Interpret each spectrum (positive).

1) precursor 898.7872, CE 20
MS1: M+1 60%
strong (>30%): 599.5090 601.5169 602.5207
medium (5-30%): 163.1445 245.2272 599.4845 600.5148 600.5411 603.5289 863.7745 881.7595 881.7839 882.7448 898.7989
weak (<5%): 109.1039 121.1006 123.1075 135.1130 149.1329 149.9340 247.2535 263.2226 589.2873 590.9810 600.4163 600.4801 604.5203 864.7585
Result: The ion is C57H104NO6+. Class: Glycerolipids. Estimated probability 0.99. tR 8.3 min.
Peaks:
245.2272 = C18H29+
601.5169 = C39H69O4+
881.7595 = C57H101O6+

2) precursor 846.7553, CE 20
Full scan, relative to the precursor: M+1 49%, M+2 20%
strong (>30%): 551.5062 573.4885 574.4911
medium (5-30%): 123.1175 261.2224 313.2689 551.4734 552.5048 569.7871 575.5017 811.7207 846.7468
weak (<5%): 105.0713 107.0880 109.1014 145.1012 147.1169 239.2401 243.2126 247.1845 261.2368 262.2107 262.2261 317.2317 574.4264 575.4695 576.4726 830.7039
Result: [M+NH4]+ of TG 50:3, C53H96O6 (rule-based lipid annotation). tR 8.2 min.
Peaks:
123.1175 = C9H15+
261.2224 = C18H29O+
551.5062 = C35H67O4+
573.4885 = C37H65O4+
575.5017 = C37H67O4+
811.7207 = C53H95O5+
846.7468 = precursor

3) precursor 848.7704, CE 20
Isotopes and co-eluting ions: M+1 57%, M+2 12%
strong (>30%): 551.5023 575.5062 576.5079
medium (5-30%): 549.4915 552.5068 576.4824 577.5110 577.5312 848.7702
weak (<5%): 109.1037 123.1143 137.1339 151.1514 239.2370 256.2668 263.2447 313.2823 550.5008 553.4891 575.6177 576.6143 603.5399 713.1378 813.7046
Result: triacylglycerol; TG 50:2; C53H98O6; [M+NH4]+. tR 8.5 min.
Peaks:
551.5023 = C35H67O4+
575.5062 = C37H67O4+
848.7702 = precursor

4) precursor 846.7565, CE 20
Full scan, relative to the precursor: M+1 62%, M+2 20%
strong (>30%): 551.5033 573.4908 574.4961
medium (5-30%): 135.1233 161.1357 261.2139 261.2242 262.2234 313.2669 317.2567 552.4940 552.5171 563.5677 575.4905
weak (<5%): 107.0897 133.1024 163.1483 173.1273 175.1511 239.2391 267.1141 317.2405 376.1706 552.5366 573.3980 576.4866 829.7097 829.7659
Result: triacylglycerol; TG 50:3; C53H96O6; [M+NH4]+. tR 8.2 min.
Peaks:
551.5033 = C35H67O4+
552.5366 = C35H70NO3+
575.4905 = C36H65NO4+•

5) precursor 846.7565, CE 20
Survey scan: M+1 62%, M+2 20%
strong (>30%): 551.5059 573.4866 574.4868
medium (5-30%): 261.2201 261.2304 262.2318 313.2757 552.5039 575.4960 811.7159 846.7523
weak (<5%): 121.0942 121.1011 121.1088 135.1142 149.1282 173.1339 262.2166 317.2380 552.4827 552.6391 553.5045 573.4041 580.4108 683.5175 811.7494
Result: Lipid: TG 50:3 (C53H96O6, [M+NH4]+). tR 8.2 min.
Peaks:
261.2201 = C18H29O+
551.5059 = C35H67O4+
573.4866 = C37H65O4+
811.7159 = C53H95O5+
846.7523 = precursor

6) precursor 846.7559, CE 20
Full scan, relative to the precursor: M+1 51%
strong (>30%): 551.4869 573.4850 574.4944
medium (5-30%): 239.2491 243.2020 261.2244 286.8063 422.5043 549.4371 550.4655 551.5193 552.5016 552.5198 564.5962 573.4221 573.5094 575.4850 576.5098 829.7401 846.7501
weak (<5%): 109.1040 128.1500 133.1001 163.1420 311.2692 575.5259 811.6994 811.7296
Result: Ion C53H100NO6+, likely [M+NH4]+ of C53H96O6; structure open. Class: Glycerolipids. Estimated probability 0.93. tR 8.2 min.
Peaks:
573.4850 = C37H65O4+
573.5094 = C34H69O6+
574.4944 = C37H66O4+•
575.5259 = C34H71O6+
846.7501 = precursor

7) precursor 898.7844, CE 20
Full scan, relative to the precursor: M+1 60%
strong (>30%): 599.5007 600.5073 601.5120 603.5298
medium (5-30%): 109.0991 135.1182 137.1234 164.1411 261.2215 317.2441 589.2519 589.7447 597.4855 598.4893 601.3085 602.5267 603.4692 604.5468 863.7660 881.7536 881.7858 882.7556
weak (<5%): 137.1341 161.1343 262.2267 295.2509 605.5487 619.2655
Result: triacylglycerol; TG 54:5; C57H100O6; [M+NH4]+. Only the total of carbons and double bonds is known. tR 8.3 min.
Peaks:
261.2215 = C18H29O+
597.4855 = C39H65O4+
599.5007 = C39H67O4+
602.5267 = C39H70O4+•
881.7858 = C57H103NO5+•
882.7556 = C56H100NO6+

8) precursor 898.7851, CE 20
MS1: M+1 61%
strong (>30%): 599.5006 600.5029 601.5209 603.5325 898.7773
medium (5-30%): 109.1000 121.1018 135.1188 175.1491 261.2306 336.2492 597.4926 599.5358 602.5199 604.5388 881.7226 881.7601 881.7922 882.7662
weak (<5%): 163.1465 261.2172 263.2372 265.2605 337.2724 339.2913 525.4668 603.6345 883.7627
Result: Lipid: TG 54:5 (C57H100O6, [M+NH4]+). tR 8.3 min.
Peaks:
175.1491 = C13H19+
263.2372 = C18H31O+
525.4668 = C36H61O2+
599.5006 = C39H67O4+
601.5209 = C39H69O4+
603.5325 = C39H71O4+
881.7601 = C57H101O6+
898.7773 = precursor

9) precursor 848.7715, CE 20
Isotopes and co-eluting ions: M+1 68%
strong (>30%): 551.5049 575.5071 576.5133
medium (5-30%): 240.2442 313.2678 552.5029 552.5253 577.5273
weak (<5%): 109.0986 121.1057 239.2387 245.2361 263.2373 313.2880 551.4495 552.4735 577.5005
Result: Lipid: TG 50:2 (C53H98O6, [M+NH4]+). Only the total of carbons and double bonds is known. tR 8.5 min.
Peaks:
263.2373 = C18H31O+
551.5049 = C35H67O4+
576.5133 = C37H68O4+•

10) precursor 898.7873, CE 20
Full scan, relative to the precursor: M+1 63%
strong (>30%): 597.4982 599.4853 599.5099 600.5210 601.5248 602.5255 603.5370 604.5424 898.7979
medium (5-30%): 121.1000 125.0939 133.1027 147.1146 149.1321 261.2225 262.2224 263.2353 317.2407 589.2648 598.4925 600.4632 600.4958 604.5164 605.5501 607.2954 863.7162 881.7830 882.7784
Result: The ion is C57H104NO6+. Class: Glycerolipids. Estimated probability 0.91. tR 8.4 min.
Peaks:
149.1321 = C11H17+
261.2225 = C18H29O+
600.4632 = C37H62NO5+
600.4958 = C38H66NO4+
600.5210 = C35H70NO6+
603.5370 = C39H71O4+
605.5501 = C39H73O4+
881.7830 = C57H103NO5+•

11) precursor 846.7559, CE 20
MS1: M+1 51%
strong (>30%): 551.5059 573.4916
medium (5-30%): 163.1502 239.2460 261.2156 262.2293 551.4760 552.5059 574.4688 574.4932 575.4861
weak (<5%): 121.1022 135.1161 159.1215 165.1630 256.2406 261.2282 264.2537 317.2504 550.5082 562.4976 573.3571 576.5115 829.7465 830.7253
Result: [M+NH4]+ of TG 50:3, C53H96O6 (rule-based lipid annotation). tR 8.2 min.
Peaks:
551.5059 = C35H67O4+

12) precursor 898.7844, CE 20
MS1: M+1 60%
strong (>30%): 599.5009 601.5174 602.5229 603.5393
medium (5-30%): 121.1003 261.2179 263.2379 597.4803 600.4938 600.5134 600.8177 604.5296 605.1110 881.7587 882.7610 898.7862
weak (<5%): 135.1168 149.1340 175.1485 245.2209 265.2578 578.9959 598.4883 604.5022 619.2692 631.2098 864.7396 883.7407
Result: Lipid: TG 54:5 (C57H100O6, [M+NH4]+). tR 8.3 min.
Peaks:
263.2379 = C18H31O+
599.5009 = C39H67O4+
600.5134 = C39H68O4+•
601.5174 = C39H69O4+
881.7587 = C57H101O6+
898.7862 = precursor

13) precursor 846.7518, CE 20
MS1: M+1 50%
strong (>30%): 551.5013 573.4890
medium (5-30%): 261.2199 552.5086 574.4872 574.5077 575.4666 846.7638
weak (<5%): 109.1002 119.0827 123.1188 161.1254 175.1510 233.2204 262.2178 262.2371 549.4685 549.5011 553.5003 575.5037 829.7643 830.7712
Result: Level 3: TG 50:3 | C53H96O6 | [M+NH4]+. tR 8.2 min.
Peaks:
551.5013 = C35H67O4+
573.4890 = C37H65O4+
575.4666 = C36H63O5+
846.7638 = precursor

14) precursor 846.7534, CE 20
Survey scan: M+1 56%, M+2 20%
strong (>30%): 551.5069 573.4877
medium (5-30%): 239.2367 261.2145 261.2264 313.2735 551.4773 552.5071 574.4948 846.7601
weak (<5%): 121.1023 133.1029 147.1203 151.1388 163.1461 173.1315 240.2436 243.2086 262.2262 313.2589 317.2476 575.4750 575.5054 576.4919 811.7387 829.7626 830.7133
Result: Lipid: TG 50:3 (C53H96O6, [M+NH4]+). tR 8.2 min.
Peaks:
239.2367 = C16H31O+
313.2735 = C19H37O3+
573.4877 = C37H65O4+
574.4948 = C37H66O4+•
575.5054 = C37H67O4+
846.7601 = precursor

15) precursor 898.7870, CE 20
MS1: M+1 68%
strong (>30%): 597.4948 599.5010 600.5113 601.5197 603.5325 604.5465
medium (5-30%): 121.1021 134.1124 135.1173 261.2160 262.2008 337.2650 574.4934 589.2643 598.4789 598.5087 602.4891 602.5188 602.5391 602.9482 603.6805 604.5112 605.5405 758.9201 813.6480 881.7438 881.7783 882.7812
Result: The ion is C57H104NO6+. Class: Glycerolipids. Estimated probability 0.97. tR 8.4 min.
Peaks:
135.1173 = C10H15+
262.2008 = C13H28NO4+
599.5010 = C39H67O4+
600.5113 = C39H68O4+•
601.5197 = C39H69O4+
603.5325 = C39H71O4+
603.6805 = C43H87+

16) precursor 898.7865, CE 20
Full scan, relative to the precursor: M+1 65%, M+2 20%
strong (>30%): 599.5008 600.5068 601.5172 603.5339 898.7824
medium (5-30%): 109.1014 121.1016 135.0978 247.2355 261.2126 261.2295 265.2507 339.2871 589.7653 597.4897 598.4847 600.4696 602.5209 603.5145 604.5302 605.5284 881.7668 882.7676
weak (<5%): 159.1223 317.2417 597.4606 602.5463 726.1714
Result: The ion is C57H104NO6+. Class: Glycerolipids. Estimated probability 0.99. tR 8.3 min.
Peaks:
109.1014 = C8H13+
597.4897 = C39H65O4+
598.4847 = C38H64NO4+
599.5008 = C39H67O4+
601.5172 = C39H69O4+
603.5339 = C39H71O4+
604.5302 = C38H70NO4+
882.7676 = C57H102O6+•
898.7824 = precursor

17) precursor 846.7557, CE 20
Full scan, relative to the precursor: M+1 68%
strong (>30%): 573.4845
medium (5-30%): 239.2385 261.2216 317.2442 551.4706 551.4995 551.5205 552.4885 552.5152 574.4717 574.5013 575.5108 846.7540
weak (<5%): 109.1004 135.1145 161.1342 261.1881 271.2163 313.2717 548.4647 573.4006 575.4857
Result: Lipid: TG 50:3 (C53H96O6, [M+NH4]+). tR 8.2 min.
Peaks:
261.2216 = C18H29O+
574.5013 = C33H68NO6+
846.7540 = precursor

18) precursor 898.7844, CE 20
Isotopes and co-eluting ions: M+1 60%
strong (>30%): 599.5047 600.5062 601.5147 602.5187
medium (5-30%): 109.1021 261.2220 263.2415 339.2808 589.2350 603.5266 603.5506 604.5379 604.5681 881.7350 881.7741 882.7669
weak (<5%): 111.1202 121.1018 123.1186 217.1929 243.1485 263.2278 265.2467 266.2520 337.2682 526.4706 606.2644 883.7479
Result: triacylglycerol; TG 54:5; C57H100O6; [M+NH4]+. tR 8.3 min.
Peaks:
109.1021 = C8H13+
261.2220 = C18H29O+
599.5047 = C39H67O4+
604.5681 = C39H74NO3+
882.7669 = C57H102O6+•

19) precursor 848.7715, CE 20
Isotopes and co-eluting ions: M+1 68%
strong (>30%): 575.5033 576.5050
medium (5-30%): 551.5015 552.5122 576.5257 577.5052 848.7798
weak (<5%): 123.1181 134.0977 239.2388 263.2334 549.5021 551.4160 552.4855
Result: [M+NH4]+ of TG 50:2, C53H98O6 (rule-based lipid annotation). tR 8.5 min.
Peaks:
551.5015 = C35H67O4+
575.5033 = C37H67O4+
848.7798 = precursor

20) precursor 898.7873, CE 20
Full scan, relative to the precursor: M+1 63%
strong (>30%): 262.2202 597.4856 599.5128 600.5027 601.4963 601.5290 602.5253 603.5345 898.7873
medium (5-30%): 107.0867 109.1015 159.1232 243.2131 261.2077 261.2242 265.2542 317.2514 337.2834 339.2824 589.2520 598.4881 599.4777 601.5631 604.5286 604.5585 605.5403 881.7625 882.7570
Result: The ion is C57H104NO6+. Class: Glycerolipids. Estimated probability 0.93. tR 8.4 min.
Peaks:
109.1015 = C8H13+
261.2077 = C17H27NO+•
597.4856 = C39H65O4+
602.5253 = C39H70O4+•
603.5345 = C39H71O4+
604.5286 = C38H70NO4+
604.5585 = C43H72O+•
881.7625 = C57H101O6+
882.7570 = C56H100NO6+
898.7873 = precursor

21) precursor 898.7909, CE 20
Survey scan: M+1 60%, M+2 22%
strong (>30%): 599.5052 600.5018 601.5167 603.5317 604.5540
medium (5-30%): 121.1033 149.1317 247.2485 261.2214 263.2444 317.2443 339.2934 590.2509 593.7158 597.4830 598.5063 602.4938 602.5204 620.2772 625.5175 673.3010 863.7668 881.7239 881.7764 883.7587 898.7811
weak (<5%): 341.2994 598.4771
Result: No annotation. tR 8.3 min.

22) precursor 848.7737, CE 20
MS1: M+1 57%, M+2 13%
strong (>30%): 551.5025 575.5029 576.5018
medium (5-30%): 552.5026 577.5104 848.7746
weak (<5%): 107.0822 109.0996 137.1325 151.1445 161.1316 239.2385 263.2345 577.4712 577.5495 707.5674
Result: triacylglycerol; TG 50:2; C53H98O6; [M+NH4]+. tR 8.5 min.
Peaks:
551.5025 = C35H67O4+
575.5029 = C37H67O4+
848.7746 = precursor

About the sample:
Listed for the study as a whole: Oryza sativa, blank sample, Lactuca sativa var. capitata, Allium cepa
Mass spectrometer: Waters Xevo G2 Q-Tof
Sample metadata: tissue: leaf, stem; growth med: soil (promix and vermiculite); organism: Sesamum indicum
Data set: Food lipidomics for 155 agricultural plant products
